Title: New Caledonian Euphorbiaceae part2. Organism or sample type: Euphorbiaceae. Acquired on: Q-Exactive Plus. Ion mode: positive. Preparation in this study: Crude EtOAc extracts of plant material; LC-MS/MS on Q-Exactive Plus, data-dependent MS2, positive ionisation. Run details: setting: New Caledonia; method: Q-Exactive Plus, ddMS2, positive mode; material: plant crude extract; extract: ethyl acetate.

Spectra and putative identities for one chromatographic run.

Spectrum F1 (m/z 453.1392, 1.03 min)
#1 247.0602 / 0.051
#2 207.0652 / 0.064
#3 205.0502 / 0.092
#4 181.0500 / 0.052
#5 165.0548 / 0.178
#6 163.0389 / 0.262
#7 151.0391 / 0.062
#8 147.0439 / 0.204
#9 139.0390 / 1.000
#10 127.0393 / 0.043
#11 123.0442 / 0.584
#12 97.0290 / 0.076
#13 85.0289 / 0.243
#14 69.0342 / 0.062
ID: Putatively Catechin 3-O-glucose (C21H24O11, [M+H]+): c1c(O)cc(O)c2c1OC(c1ccc(O)c(O)c1)C(OC1OC(CO)C(O)C(O)C1O)C2 Regioisomers cannot be ruled out by MS2. Compound class: Flavonoids.
Peak formulas, by exact mass: 247.0602 = C13H11O5+; 207.0652 = C11H11O4+; 205.0502 = C11H9O4+; 181.0500 = C9H9O4+; 165.0548 = C9H9O3+; 163.0389 = C9H7O3+; 151.0391 = C8H7O3+; 147.0439 = C9H7O2+; 139.0390 = C7H7O3+; 127.0393 = C6H7O3+; 123.0442 = C7H7O2+; 97.0290 = C5H5O2+; 85.0289 = C4H5O2+

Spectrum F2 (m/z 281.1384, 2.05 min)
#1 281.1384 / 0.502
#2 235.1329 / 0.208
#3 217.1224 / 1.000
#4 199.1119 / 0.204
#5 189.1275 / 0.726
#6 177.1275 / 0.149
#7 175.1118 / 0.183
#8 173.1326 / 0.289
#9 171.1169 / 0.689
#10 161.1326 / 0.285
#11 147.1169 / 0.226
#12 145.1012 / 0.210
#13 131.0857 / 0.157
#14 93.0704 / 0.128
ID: Level 3: C15H20O5 | [M+H]+ | CC1C(=O)OC2C1CCC1(C)C(=O)C(=O)C(O)C(C)C21 or isomer.
Peak formulas, by exact mass: 281.1384 = C15H21O5+ precursor; 235.1329 = C14H19O3+ (CH2O2 lost); 217.1224 = C14H17O2+ (CH2O2 + H2O lost); 199.1119 = C14H15O+ (CH6O4 lost); 189.1275 = C13H17O+ (C2H4O4 lost); 175.1118 = C12H15O+; 171.1169 = C13H15+; 161.1326 = C12H17+; 147.1169 = C11H15+; 145.1012 = C11H13+; 131.0857 = C10H11+; 93.0704 = C7H9+

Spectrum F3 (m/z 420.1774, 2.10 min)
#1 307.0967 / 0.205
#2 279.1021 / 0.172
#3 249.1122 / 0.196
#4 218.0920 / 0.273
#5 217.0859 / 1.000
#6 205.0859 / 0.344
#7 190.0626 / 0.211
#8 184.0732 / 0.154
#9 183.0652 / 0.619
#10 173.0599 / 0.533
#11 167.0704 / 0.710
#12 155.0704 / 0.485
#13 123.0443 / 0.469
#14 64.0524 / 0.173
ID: Level 3: C22H28O8 | [M]+ | Lyoniresinol or isomer | COc1cc(C2c3c(cc(OC)c(O)c3OC)CC(CO)C2CO)cc(OC)c1O. Belongs to Aryltetralin lignans.
Peak formulas, by exact mass: 307.0967 = C19H15O4+; 249.1122 = C14H17O4+; 217.0859 = C13H13O3+; 205.0859 = C12H13O3+; 190.0626 = C11H10O3+•; 184.0732 = C9H12O4+•; 183.0652 = C9H11O4+; 173.0599 = C11H9O2+; 167.0704 = C9H11O3+; 155.0704 = C8H11O3+; 123.0443 = C7H7O2+

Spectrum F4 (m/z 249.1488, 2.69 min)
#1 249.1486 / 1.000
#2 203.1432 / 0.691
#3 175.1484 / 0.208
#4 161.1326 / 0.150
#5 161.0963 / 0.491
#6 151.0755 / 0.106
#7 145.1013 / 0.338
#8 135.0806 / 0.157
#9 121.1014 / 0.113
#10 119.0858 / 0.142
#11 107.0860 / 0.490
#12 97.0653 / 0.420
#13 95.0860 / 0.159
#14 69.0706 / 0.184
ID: C15H20O3, [M+H]+: Eremofortin B or an isomer (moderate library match). C=C(C)C1CC2(C)C(=CC1=O)C1OC1C(O)C2C Ambiguous: CC(C)=C1CC2(C)C(=CC1=O)C1OC1C(O)C2C fits too. Belongs to Organoheterocyclic compounds / Oxepanes.
Peak formulas, by exact mass: 249.1486 = C15H21O3+ precursor; 203.1432 = C14H19O+ (CH2O2 lost); 175.1484 = C13H19+ (C2H2O3 lost); 161.1326 = C12H17+ (C3H4O3 lost); 161.0963 = C11H13O+ (C4H8O2 lost); 151.0755 = C9H11O2+ (C6H10O lost); 145.1013 = C11H13+; 135.0806 = C9H11O+; 119.0858 = C9H11+; 107.0860 = C8H11+; 97.0653 = C6H9O+; 95.0860 = C7H11+; 69.0706 = C5H9+

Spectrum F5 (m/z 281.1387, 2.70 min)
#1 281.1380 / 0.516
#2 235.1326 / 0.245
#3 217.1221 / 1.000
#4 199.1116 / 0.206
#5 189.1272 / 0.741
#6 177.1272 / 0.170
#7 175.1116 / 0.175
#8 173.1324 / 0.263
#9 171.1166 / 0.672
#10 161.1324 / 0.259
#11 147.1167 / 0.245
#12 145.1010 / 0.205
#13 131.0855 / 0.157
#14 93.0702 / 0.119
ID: Level 3: C15H20O5 | [M+H]+ | CC1C(=O)OC2C1CCC1(C)C(=O)C(=O)C(O)C(C)C21 or isomer.
Peak formulas, by exact mass: 281.1380 = C15H21O5+ precursor; 235.1326 = C14H19O3+ (CH2O2 lost); 217.1221 = C14H17O2+ (CH2O2 + H2O lost); 199.1116 = C14H15O+ (CH6O4 lost); 189.1272 = C13H17O+ (C2H4O4 lost); 175.1116 = C12H15O+; 171.1166 = C13H15+; 161.1324 = C12H17+; 147.1167 = C11H15+; 145.1010 = C11H13+; 131.0855 = C10H11+; 93.0702 = C7H9+
